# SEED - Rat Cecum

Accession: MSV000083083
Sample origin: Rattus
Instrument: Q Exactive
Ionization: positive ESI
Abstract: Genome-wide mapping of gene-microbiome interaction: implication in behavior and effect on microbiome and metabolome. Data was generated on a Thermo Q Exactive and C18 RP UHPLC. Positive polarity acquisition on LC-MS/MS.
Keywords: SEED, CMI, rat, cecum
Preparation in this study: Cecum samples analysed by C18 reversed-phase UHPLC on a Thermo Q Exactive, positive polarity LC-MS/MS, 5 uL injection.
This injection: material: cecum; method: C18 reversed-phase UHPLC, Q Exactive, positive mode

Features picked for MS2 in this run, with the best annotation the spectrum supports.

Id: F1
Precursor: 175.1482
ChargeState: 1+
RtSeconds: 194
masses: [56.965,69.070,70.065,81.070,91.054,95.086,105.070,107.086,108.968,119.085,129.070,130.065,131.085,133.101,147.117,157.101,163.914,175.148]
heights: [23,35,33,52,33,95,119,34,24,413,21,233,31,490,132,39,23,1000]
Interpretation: Composition C13H19+; not identified further.
Peaks: 175.148 = precursor; 147.117 = C11H15+ (C2H4 lost); 133.101 = C10H13+ (C3H6 lost); 131.085 = C10H11+ (C3H8 lost); 119.085 = C9H11+ (C4H8 lost); 107.086 = C8H11+ (C5H8 lost); 105.070 = C8H9+ (C5H10 lost); 95.086 = C7H11+ (C6H8 lost); 91.054 = C7H7+ (C6H12 lost); 81.070 = C6H9+ (C7H10 lost); 69.070 = C5H9+

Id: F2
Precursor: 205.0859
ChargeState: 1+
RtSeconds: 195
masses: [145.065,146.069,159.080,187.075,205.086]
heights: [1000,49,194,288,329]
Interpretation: Composition C12H13O3+; not identified further.
Peaks: 205.086 = precursor; 187.075 = C12H11O2+ (H2O lost); 159.080 = C11H11O+ (CH2O2 lost); 145.065 = C10H9O+ (C2H4O2 lost)

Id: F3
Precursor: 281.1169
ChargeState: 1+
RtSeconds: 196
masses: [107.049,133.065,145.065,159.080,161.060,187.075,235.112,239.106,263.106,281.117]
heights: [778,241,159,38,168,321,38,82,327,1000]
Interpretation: Composition C18H17O3+; not identified further.
Peaks: 281.117 = precursor; 263.106 = C18H15O2+ (H2O lost); 239.106 = C16H15O2+ (C2H2O lost); 235.112 = C17H15O+ (CH2O2 lost); 187.075 = C12H11O2+ (C6H6O lost); 161.060 = C10H9O2+; 159.080 = C11H11O+; 145.065 = C10H9O+; 133.065 = C9H9O+; 107.049 = C7H7O+

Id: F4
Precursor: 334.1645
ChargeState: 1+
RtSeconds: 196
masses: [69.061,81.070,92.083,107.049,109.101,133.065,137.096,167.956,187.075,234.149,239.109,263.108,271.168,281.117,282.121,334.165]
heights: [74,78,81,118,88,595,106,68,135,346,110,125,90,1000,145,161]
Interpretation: Composition C18H24NO5+; not identified further.
Peaks: 334.165 = precursor; 281.117 = C18H17O3+ (2 H2O + NH3 lost); 234.149 = C14H20NO2+; 187.075 = C12H11O2+; 137.096 = C9H13O+; 133.065 = C9H9O+; 109.101 = C8H13+; 107.049 = C7H7O+; 81.070 = C6H9+

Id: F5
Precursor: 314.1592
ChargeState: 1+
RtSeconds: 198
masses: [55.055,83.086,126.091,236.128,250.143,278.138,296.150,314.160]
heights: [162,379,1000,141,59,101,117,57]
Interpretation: Composition C15H24NO6+; not identified further. Likely class: Carboxylic acids and derivatives.
Peaks: 314.160 = precursor; 296.150 = C15H22NO5+ (H2O lost); 278.138 = C15H20NO4+ (2 H2O lost); 250.143 = C14H20NO3+ (CH2O2 + H2O lost); 236.128 = C13H18NO3+ (C2H6O3 lost); 126.091 = C7H12NO+; 83.086 = C6H11+; 55.055 = C4H7+

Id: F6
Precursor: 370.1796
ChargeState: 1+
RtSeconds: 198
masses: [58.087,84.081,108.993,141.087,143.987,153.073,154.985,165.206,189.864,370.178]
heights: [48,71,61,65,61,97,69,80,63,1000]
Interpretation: Unknown.

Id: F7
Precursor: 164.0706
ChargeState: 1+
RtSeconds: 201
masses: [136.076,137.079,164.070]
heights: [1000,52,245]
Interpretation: Composition C9H10NO2+; not identified further.
Peaks: 164.070 = precursor; 136.076 = C8H10NO+ (CO lost)

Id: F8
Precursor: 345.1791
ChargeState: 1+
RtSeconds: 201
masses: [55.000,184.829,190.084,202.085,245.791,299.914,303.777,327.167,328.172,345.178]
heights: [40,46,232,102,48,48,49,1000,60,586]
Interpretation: Unknown.

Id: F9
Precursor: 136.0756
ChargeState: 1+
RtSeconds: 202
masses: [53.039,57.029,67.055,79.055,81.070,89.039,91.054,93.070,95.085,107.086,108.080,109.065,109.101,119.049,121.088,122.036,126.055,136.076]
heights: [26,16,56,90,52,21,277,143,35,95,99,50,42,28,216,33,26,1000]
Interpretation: Composition C8H10NO+; not identified further.
Peaks: 136.076 = precursor; 119.049 = C8H7O+ (NH3 lost); 109.065 = C7H9O+ (HCN lost); 108.080 = C7H10N+ (CO lost); 93.070 = C7H9+ (HNCO lost); 91.054 = C7H7+ (CH3NO lost); 89.039 = C7H5+ (CH5NO lost); 81.070 = C6H9+ (C2HNO lost); 79.055 = C6H7+ (C2H3NO lost); 67.055 = C5H7+ (C3H3NO lost); 53.039 = C4H5+ (C4H5NO lost)

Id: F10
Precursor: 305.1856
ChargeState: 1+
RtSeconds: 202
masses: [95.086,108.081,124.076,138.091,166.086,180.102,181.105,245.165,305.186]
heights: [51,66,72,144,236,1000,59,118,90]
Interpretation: Composition C17H25N2O3+; not identified further.
Peaks: 305.186 = precursor; 245.165 = C15H21N2O+ (C2H4O2 lost); 180.102 = C10H14NO2+; 166.086 = C9H12NO2+; 138.091 = C8H12NO+; 124.076 = C7H10NO+; 108.081 = C7H10N+; 95.086 = C7H11+

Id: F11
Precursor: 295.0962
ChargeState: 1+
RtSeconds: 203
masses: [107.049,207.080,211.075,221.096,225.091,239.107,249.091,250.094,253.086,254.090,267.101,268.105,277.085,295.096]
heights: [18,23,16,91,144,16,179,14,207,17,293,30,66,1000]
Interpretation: Composition C18H15O4+; not identified further.
Peaks: 295.096 = precursor; 277.085 = C18H13O3+ (H2O lost); 267.101 = C17H15O3+ (CO lost); 253.086 = C16H13O3+ (C2H2O lost); 249.091 = C17H13O2+ (CH2O2 lost); 239.107 = C16H15O2+ (C2O2 lost); 225.091 = C15H13O2+ (C3H2O2 lost); 221.096 = C16H13O+ (C2H2O3 lost); 211.075 = C14H11O2+ (C4H4O2 lost); 207.080 = C15H11O+ (C3H4O3 lost); 107.049 = C7H7O+

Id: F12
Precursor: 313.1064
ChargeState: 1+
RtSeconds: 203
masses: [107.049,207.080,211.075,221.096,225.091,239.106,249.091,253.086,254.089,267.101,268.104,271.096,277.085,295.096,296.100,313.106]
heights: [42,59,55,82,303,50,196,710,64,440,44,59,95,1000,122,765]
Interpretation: Likely formula C18H16O5 ([M+H]+, ion C18H17O5+).
Peaks: 313.106 = precursor; 295.096 = C18H15O4+ (H2O lost); 277.085 = C18H13O3+ (2 H2O lost); 271.096 = C16H15O4+ (C2H2O lost); 267.101 = C17H15O3+ (CH2O2 lost); 253.086 = C16H13O3+ (C2H4O2 lost); 249.091 = C17H13O2+ (CH2O2 + H2O lost); 239.106 = C16H15O2+ (C2H2O3 lost); 225.091 = C15H13O2+ (C3H4O3 lost); 221.096 = C16H13O+ (C2H4O4 lost); 211.075 = C14H11O2+; 207.080 = C15H11O+; 107.049 = C7H7O+

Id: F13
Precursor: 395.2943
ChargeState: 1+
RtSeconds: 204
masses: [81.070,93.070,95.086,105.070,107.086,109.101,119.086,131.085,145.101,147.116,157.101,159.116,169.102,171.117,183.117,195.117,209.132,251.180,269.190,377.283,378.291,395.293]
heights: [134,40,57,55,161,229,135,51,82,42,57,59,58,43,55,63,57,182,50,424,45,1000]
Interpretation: Composition C27H39O2+; not identified further. Likely class: Steroids and steroid derivatives.
Peaks: 395.293 = precursor; 378.291 = C27H38O+•; 377.283 = C27H37O+ (H2O lost); 269.190 = C19H25O+; 251.180 = C19H23+; 209.132 = C16H17+; 195.117 = C15H15+; 183.117 = C14H15+; 171.117 = C13H15+; 169.102 = C13H13+; 159.116 = C12H15+; 157.101 = C12H13+; 147.116 = C11H15+; 145.101 = C11H13+; 131.085 = C10H11+; 119.086 = C9H11+; 109.101 = C8H13+; 107.086 = C8H11+; 105.070 = C8H9+; 95.086 = C7H11+; 93.070 = C7H9+; 81.070 = C6H9+

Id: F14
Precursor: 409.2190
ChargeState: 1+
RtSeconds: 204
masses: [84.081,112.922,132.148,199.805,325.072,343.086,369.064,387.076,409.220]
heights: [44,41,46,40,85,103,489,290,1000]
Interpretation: Unknown.

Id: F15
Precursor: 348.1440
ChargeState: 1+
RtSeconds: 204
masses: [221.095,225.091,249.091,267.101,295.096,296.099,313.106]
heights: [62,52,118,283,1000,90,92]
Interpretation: Composition C18H22NO6+; not identified further.
Peaks: 313.106 = C18H17O5+ (H2O + NH3 lost); 295.096 = C18H15O4+ (2 H2O + NH3 lost); 267.101 = C17H15O3+ (CH7NO3 lost); 249.091 = C17H13O2+ (CH9NO4 lost); 225.091 = C15H13O2+; 221.095 = C16H13O+

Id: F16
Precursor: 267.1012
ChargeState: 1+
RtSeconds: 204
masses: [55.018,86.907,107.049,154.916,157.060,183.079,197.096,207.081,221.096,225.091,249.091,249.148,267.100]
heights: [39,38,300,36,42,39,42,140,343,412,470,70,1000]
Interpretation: No confident match or formula.

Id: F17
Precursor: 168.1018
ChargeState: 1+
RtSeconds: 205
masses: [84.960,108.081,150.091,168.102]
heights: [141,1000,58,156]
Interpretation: Likely formula C9H13NO2 ([M+H]+, ion C9H14NO2+).
Peaks: 168.102 = precursor; 150.091 = C9H12NO+ (H2O lost); 108.081 = C7H10N+ (C2H4O2 lost)

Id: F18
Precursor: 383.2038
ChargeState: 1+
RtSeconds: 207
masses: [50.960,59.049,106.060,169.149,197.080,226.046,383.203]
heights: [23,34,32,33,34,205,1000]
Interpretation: No annotation.

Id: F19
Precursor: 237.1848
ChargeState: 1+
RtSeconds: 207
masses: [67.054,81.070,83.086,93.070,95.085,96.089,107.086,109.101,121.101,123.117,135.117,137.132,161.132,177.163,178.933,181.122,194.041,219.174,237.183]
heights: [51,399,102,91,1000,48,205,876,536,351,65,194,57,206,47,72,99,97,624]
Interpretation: Composition C15H25O2+; not identified further.
Peaks: 237.183 = precursor; 219.174 = C15H23O+ (H2O lost); 181.122 = C11H17O2+ (C4H8 lost); 177.163 = C13H21+ (C2H4O2 lost); 161.132 = C12H17+ (C3H8O2 lost); 137.132 = C10H17+; 135.117 = C10H15+; 123.117 = C9H15+; 121.101 = C9H13+; 109.101 = C8H13+; 107.086 = C8H11+; 95.085 = C7H11+; 93.070 = C7H9+; 83.086 = C6H11+; 81.070 = C6H9+; 67.054 = C5H7+

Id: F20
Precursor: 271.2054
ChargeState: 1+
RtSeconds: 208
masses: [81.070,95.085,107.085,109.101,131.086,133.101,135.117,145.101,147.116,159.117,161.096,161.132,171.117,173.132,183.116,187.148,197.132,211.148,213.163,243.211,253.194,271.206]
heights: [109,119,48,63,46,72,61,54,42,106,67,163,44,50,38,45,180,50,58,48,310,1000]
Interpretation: Composition C19H27O+; not identified further. Likely class: Steroids and steroid derivatives.
Peaks: 271.206 = precursor; 253.194 = C19H25+ (H2O lost); 243.211 = C18H27+ (CO lost); 213.163 = C16H21+ (C3H6O lost); 211.148 = C16H19+ (C3H8O lost); 197.132 = C15H17+ (C4H10O lost); 187.148 = C14H19+ (C5H8O lost); 183.116 = C14H15+ (C5H12O lost); 173.132 = C13H17+ (C6H10O lost); 171.117 = C13H15+; 161.132 = C12H17+; 161.096 = C11H13O+; 159.117 = C12H15+; 147.116 = C11H15+; 145.101 = C11H13+; 135.117 = C10H15+; 133.101 = C10H13+; 131.086 = C10H11+; 109.101 = C8H13+; 107.085 = C8H11+; 95.085 = C7H11+; 81.070 = C6H9+
